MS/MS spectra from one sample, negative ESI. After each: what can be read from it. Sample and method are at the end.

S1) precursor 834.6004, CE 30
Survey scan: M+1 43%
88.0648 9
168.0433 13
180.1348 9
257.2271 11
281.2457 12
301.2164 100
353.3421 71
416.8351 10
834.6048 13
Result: Likely formula C48H86NO8P ([M-H]-, ion C48H85NO8P-). Confidence 0.98. It comes off at 17.1 min.
Peaks:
  m/z 168.0433 C4H11NO4P-
  m/z 257.2271 C19H29-
  m/z 301.2164 C20H29O2-
  m/z 353.3421 C23H45O2-
  m/z 834.6048 C48H85NO8P- (precursor)

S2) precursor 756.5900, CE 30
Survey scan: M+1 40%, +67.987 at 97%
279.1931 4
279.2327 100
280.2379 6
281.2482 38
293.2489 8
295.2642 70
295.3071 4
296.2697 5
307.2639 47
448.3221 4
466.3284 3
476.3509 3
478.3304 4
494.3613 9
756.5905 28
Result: Ion formula C43H83NO7P-; adduct and structure open. Confidence 1.00. It comes off at 17.2 min.
Peaks:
  m/z 279.2327 C18H31O2-
  m/z 281.2482 C18H33O2-
  m/z 293.2489 C19H33O2-
  m/z 295.2642 C19H35O2-
  m/z 307.2639 C20H35O2-
  m/z 478.3304 C24H49NO6P-
  m/z 494.3613 C25H53NO6P-
  m/z 756.5905 C43H83NO7P- (precursor)

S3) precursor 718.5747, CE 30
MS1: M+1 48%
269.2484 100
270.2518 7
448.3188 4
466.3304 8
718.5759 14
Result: Ion formula C40H81NO7P-; adduct and structure open. Class: Glycerophospholipids. Confidence 0.97. It comes off at 17.2 min.
Peaks:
  m/z 269.2484 C17H33O2-
  m/z 466.3304 C23H49NO6P-
  m/z 718.5759 C40H81NO7P- (precursor)

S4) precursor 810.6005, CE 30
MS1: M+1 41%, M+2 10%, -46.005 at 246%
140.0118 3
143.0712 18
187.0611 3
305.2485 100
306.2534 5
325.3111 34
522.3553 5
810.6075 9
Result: Head-group and chain ions give phosphatidylethanolamine: PE 20:3_21:0, C46H86NO8P, [M-H]-. Chain lengths come from the fragments; sn-positions and double-bond positions are open. It comes off at 17.2 min.
Peaks:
  m/z 143.0712 C7H11O3-
  m/z 305.2485 C20H33O2-
  m/z 325.3111 C21H41O2-
  m/z 522.3553 C26H53NO7P-
  m/z 810.6075 C46H85NO8P- (precursor)

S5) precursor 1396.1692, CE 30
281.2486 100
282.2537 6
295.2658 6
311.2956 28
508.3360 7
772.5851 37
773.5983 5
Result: No confident match or formula. It comes off at 17.2 min.

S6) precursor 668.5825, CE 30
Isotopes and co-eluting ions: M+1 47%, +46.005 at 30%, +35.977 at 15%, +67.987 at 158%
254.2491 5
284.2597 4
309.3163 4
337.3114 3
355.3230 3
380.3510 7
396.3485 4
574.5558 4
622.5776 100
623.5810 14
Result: Ion formula C40H78NO6-; adduct and structure open. Confidence 1.00. It comes off at 17.2 min.
Peaks:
  m/z 254.2491 C16H32NO-
  m/z 309.3163 C21H41O-
  m/z 574.5558 C38H72NO2-
  m/z 622.5776 C39H76NO4-

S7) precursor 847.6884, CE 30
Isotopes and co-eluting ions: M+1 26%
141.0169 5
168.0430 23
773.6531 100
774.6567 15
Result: [M+CH3COO]- of SM 40:0;O2, C45H93N2O6P. Confidence 0.98. It comes off at 17.2 min.
Peaks:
  m/z 168.0430 C4H11NO4P-
  m/z 773.6531 C44H90N2O6P-

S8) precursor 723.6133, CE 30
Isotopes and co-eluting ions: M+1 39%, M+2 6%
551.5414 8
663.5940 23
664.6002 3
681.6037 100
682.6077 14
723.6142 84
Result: Ion formula C44H83O7-; adduct and structure open. Confidence 0.99. It comes off at 17.2 min.
Peaks:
  m/z 551.5414 C36H71O3-
  m/z 663.5940 C42H79O5-
  m/z 681.6037 C42H81O6-
  m/z 723.6142 C44H83O7- (precursor)

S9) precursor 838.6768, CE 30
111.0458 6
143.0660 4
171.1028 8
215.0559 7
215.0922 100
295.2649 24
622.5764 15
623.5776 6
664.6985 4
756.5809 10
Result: Unassigned. It comes off at 17.2 min.

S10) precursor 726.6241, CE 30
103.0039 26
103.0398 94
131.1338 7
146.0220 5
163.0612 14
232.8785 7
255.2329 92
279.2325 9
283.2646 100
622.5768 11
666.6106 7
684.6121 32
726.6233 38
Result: Best ion formula, uncertain: C43H84NO7-. Another ion of the same compound would help confirm this. Confidence 0.80. It comes off at 17.3 min.
Peaks:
  m/z 103.0039 C3H3O4-
  m/z 103.0398 C4H7O3-
  m/z 163.0612 C6H11O5-
  m/z 255.2329 C16H31O2-
  m/z 279.2325 C18H31O2-
  m/z 283.2646 C18H35O2-
  m/z 622.5768 C39H76NO4-
  m/z 726.6233 C43H84NO7- (precursor)

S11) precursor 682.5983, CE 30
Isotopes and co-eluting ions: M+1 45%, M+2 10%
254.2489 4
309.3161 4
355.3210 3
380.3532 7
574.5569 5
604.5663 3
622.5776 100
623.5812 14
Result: Ion formula C41H80NO6-; adduct and structure open. Confidence 1.00. It comes off at 17.3 min.
Peaks:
  m/z 309.3161 C21H41O-
  m/z 380.3532 C24H46NO2-
  m/z 574.5569 C38H72NO2-
  m/z 622.5776 C39H76NO4-

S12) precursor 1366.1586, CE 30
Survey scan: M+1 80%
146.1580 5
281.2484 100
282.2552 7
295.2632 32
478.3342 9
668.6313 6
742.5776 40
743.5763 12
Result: Unknown. It comes off at 17.3 min.

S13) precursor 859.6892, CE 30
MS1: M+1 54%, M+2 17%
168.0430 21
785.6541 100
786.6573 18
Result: [M+CH3COO]- of SM 41:1;O2, C46H93N2O6P. Confidence 0.97. It comes off at 17.3 min.
Peaks:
  m/z 168.0430 C4H11NO4P-
  m/z 785.6541 C45H90N2O6P-

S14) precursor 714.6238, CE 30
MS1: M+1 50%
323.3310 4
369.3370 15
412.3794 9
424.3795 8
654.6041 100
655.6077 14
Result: Ion formula C42H84NO7-; adduct and structure open. Class: Sphingolipids. Confidence 1.00. It comes off at 17.3 min.
Peaks:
  m/z 369.3370 C23H45O3-
  m/z 412.3794 C25H50NO3-
  m/z 424.3795 C26H50NO3-
  m/z 654.6041 C40H80NO5-

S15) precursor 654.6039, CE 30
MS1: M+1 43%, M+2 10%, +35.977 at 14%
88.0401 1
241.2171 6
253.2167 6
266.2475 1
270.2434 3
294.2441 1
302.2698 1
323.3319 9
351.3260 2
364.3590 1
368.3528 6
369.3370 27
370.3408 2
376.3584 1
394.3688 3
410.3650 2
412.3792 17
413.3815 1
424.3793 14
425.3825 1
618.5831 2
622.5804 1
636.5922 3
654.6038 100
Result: Ion formula C40H80NO5-; adduct and structure open. Class: Sphingolipids. Confidence 1.00. It comes off at 17.3 min.
Peaks:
  m/z 88.0401 C3H6NO2-
  m/z 241.2171 C15H29O2-
  m/z 253.2167 C16H29O2-
  m/z 270.2434 C16H32NO2-
  m/z 294.2441 C18H32NO2-
  m/z 302.2698 C17H36NO3-
  m/z 323.3319 C22H43O-
  m/z 351.3260 C23H43O2-
  m/z 368.3528 C23H46NO2-
  m/z 369.3370 C23H45O3-
  m/z 394.3688 C25H48NO2-
  m/z 410.3650 C25H48NO3-
  m/z 412.3792 C25H50NO3-
  m/z 424.3793 C26H50NO3-
  m/z 618.5831 C40H76NO3-
  m/z 636.5922 C40H78NO4-
  m/z 654.6038 C40H80NO5- (precursor)

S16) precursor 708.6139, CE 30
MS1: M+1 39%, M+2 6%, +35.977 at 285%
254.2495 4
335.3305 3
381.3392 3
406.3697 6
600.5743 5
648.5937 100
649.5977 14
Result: [M+CH3COO]- of Cer 41:2;O3, C41H79NO4. Confidence 0.95. It comes off at 17.3 min.
Peaks:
  m/z 406.3697 C26H48NO2-
  m/z 648.5937 C41H78NO4-

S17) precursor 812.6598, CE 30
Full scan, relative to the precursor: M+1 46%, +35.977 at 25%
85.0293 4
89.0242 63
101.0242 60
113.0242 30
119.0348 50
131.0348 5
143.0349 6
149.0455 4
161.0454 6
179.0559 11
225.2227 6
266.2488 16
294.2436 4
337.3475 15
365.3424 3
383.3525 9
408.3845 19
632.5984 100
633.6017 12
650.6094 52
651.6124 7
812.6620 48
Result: [M-H]- of HexCer 41:1;O3, C47H91NO9. Confidence 0.98. It comes off at 17.4 min.
Peaks:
  m/z 89.0242 C3H5O3-
  m/z 101.0242 C4H5O3-
  m/z 113.0242 C5H5O3-
  m/z 119.0348 C4H7O4-
  m/z 131.0348 C5H7O4-
  m/z 143.0349 C6H7O4-
  m/z 161.0454 C6H9O5-
  m/z 179.0559 C6H11O6-
  m/z 225.2227 C15H29O-
  m/z 266.2488 C17H32NO-
  m/z 294.2436 C18H32NO2-
  m/z 337.3475 C23H45O-
  m/z 383.3525 C24H47O3-
  m/z 408.3845 C26H50NO2-
  m/z 632.5984 C41H78NO3-
  m/z 650.6094 C41H80NO4-
  m/z 812.6620 C47H90NO9- (precursor)

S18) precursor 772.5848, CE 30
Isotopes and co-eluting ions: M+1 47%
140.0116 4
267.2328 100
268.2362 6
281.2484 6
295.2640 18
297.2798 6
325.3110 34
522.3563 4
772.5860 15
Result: Lipid: PE 17:1_21:0 (C43H84NO8P, [M-H]-). Chain lengths come from the fragments; sn-positions and double-bond positions are open. It comes off at 17.4 min.
Peaks:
  m/z 140.0116 C2H7NO4P-
  m/z 267.2328 C17H31O2-
  m/z 281.2484 C18H33O2-
  m/z 295.2640 C19H35O2-
  m/z 297.2798 C19H37O2-
  m/z 325.3110 C21H41O2-
  m/z 522.3563 C26H53NO7P-
  m/z 772.5860 C43H83NO8P- (precursor)

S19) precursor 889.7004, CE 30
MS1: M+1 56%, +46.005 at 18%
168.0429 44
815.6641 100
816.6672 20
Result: [M+CH3COO]- of SM 42:1;O3, C47H95N2O7P. Confidence 0.96. It comes off at 17.4 min.
Peaks:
  m/z 168.0429 C4H11NO4P-
  m/z 815.6641 C46H92N2O7P-

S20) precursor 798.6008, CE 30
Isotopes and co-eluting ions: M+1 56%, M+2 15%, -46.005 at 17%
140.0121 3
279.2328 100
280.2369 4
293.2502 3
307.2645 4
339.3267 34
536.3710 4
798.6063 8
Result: phosphatidylethanolamine; PE 18:2_22:0; C45H86NO8P; [M-H]-. Chain lengths come from the fragments; sn-positions and double-bond positions are open. It comes off at 17.4 min.
Peaks:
  m/z 279.2328 C18H31O2-
  m/z 307.2645 C20H35O2-
  m/z 339.3267 C22H43O2-
  m/z 798.6063 C45H85NO8P- (precursor)

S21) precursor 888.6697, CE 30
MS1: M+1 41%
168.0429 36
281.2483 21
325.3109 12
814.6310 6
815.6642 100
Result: phosphatidylcholine; PC 18:1_21:0; C47H92NO8P; [M+CH3COO]-. It comes off at 17.4 min.
Peaks:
  m/z 168.0429 C4H11NO4P-
  m/z 281.2483 C18H33O2-
  m/z 325.3109 C21H41O2-
  m/z 814.6310 C46H89NO8P-

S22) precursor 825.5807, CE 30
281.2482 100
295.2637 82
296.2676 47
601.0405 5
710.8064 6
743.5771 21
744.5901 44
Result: No annotation. It comes off at 17.4 min.

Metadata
Species: Caenorhabditis elegans
Acquired on: Thermo Orbitrap ID-X Tribrid
Material: whole worms (day 1 adults)
Time: day 1 adult
Genotype: wild type
Medium: NGM plates with OP50, 51 mM NaCl
Method: negative mode lipidomics, C18
Sample metadata: sample source: C.Elegans tissue
Title: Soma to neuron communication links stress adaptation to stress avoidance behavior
